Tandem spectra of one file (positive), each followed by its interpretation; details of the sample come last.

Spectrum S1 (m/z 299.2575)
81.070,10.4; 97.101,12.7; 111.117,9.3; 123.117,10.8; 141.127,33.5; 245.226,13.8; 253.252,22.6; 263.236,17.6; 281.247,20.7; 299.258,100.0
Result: Composition C18H35O3+; not identified further. It comes off at 397 s.
Peak assignments: m/z 81.070 C6H9+; m/z 97.101 C7H13+; m/z 111.117 C8H15+; m/z 123.117 C9H15+; m/z 141.127 C9H17O+; m/z 245.226 C18H29+ loss of 3 H2O; m/z 253.252 C17H33O+ loss of CH2O2; m/z 263.236 C18H31O+ loss of 2 H2O; m/z 281.247 C18H33O2+ loss of H2O; m/z 299.258 precursor

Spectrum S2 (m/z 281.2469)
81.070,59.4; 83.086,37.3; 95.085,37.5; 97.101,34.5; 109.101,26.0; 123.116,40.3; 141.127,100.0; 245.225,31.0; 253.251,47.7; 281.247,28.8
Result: Composition C18H33O2+; not identified further. It comes off at 396 s.
Peak assignments: m/z 81.070 C6H9+; m/z 83.086 C6H11+; m/z 95.085 C7H11+; m/z 97.101 C7H13+; m/z 109.101 C8H13+; m/z 123.116 C9H15+; m/z 141.127 C9H17O+; m/z 245.225 C18H29+ loss of 2 H2O; m/z 253.251 C17H33O+ loss of CO; m/z 281.247 precursor

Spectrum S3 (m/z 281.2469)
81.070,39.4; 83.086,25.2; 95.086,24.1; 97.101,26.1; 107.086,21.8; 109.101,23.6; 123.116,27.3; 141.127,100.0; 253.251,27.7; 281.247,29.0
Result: Composition C18H33O2+; not identified further. It comes off at 397 s.
Peak assignments: m/z 81.070 C6H9+; m/z 83.086 C6H11+; m/z 95.086 C7H11+; m/z 97.101 C7H13+; m/z 107.086 C8H11+; m/z 109.101 C8H13+; m/z 123.116 C9H15+; m/z 141.127 C9H17O+; m/z 253.251 C17H33O+ loss of CO; m/z 281.247 precursor

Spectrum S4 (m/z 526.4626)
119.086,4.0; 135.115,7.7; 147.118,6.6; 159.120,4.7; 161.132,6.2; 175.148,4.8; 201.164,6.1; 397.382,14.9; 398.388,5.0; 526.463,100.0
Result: Composition C35H60NO2+; not identified further. It comes off at 566 s.
Peak assignments: m/z 119.086 C9H11+; m/z 161.132 C12H17+; m/z 175.148 C13H19+; m/z 201.164 C15H21+; m/z 397.382 C29H49+; m/z 526.463 precursor
Possible structures for C35H56O2 [M+NH4]+ (probability): CC=CC=CC(=O)OC1CCC2(C)C(=CCC3C2CCC2(C)C(C(C)CCC(CC)C(C)C)CCC32)C1, p=0.14; C#CCCCC(=O)OC1CCC2(C)C(=CCC3C2CCC2(C)C(C(C)CCC(CC)C(C)C)CCC32)C1, p=0.03; not listed, p=0.83

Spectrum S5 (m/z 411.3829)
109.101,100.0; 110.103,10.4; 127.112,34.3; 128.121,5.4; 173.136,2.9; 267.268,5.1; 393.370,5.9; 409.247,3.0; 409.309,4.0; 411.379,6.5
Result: Composition C26H51O3+; not identified further. It comes off at 502 s.
Peak assignments: m/z 109.101 C8H13+; m/z 127.112 C8H15O+; m/z 267.268 C18H35O+; m/z 393.370 C26H49O2+ loss of H2O; m/z 411.379 precursor

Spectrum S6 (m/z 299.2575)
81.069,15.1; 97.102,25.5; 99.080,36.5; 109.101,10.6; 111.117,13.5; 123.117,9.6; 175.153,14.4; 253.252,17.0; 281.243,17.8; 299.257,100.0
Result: Composition C18H35O3+; not identified further. It comes off at 391 s.
Peak assignments: m/z 81.069 C6H9+; m/z 99.080 C6H11O+; m/z 109.101 C8H13+; m/z 111.117 C8H15+; m/z 123.117 C9H15+; m/z 253.252 C17H33O+ loss of CH2O2; m/z 299.257 precursor

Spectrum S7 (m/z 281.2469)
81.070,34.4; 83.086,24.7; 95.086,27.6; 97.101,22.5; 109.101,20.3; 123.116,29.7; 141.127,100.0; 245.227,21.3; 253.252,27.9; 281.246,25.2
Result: Composition C18H33O2+; not identified further. It comes off at 398 s.
Peak assignments: m/z 81.070 C6H9+; m/z 83.086 C6H11+; m/z 95.086 C7H11+; m/z 97.101 C7H13+; m/z 109.101 C8H13+; m/z 123.116 C9H15+; m/z 141.127 C9H17O+; m/z 245.227 C18H29+ loss of 2 H2O; m/z 253.252 C17H33O+ loss of CO; m/z 281.246 precursor

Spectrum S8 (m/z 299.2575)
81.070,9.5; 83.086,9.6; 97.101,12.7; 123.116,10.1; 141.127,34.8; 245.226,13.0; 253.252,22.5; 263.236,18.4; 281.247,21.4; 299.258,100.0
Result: Composition C18H35O3+; not identified further. It comes off at 398 s.
Peak assignments: m/z 81.070 C6H9+; m/z 83.086 C6H11+; m/z 97.101 C7H13+; m/z 123.116 C9H15+; m/z 141.127 C9H17O+; m/z 245.226 C18H29+ loss of 3 H2O; m/z 253.252 C17H33O+ loss of CH2O2; m/z 263.236 C18H31O+ loss of 2 H2O; m/z 281.247 C18H33O2+ loss of H2O; m/z 299.258 precursor

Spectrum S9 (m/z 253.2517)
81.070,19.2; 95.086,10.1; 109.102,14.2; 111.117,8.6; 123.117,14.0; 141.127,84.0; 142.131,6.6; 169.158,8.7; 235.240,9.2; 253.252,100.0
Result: Composition C17H33O+; not identified further. It comes off at 398 s.
Peak assignments: m/z 81.070 C6H9+; m/z 95.086 C7H11+; m/z 109.102 C8H13+; m/z 111.117 C8H15+; m/z 123.117 C9H15+; m/z 141.127 C9H17O+; m/z 169.158 C11H21O+ loss of C6H12; m/z 235.240 C17H31+ loss of H2O; m/z 253.252 precursor

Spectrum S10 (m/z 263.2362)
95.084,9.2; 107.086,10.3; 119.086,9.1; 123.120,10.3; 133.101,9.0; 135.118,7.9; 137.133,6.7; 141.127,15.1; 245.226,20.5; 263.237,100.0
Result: Composition C18H31O+; not identified further. It comes off at 398 s.
Peak assignments: m/z 107.086 C8H11+; m/z 119.086 C9H11+; m/z 133.101 C10H13+; m/z 137.133 C10H17+; m/z 141.127 C9H17O+; m/z 245.226 C18H29+ loss of H2O; m/z 263.237 precursor

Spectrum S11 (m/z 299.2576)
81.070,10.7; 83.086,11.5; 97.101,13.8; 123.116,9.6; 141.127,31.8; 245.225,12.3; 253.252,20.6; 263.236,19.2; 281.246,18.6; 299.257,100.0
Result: Composition C18H35O3+; not identified further. It comes off at 396 s.
Peak assignments: m/z 81.070 C6H9+; m/z 83.086 C6H11+; m/z 97.101 C7H13+; m/z 123.116 C9H15+; m/z 141.127 C9H17O+; m/z 245.225 C18H29+ loss of 3 H2O; m/z 253.252 C17H33O+ loss of CH2O2; m/z 263.236 C18H31O+ loss of 2 H2O; m/z 281.246 C18H33O2+ loss of H2O; m/z 299.257 precursor

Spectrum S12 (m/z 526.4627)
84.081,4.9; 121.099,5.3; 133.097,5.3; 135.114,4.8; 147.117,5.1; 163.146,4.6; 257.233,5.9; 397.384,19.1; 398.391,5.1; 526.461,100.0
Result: Composition C35H60NO2+; not identified further. It comes off at 567 s.
Peak assignments: m/z 84.081 C5H10N+; m/z 147.117 C11H15+; m/z 397.384 C29H49+; m/z 398.391 C29H50+•; m/z 526.461 precursor

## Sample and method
Sample origin: Homo sapiens
Instrument: maXis
Study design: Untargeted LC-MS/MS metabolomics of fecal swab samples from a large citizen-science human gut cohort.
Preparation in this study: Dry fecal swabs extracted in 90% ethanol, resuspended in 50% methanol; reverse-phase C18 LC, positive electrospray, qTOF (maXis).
Clinical group: healthy
Extract: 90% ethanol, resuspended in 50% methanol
Material: feces
Project: AmericanGut3K dataset
Tags: Fecal
Repository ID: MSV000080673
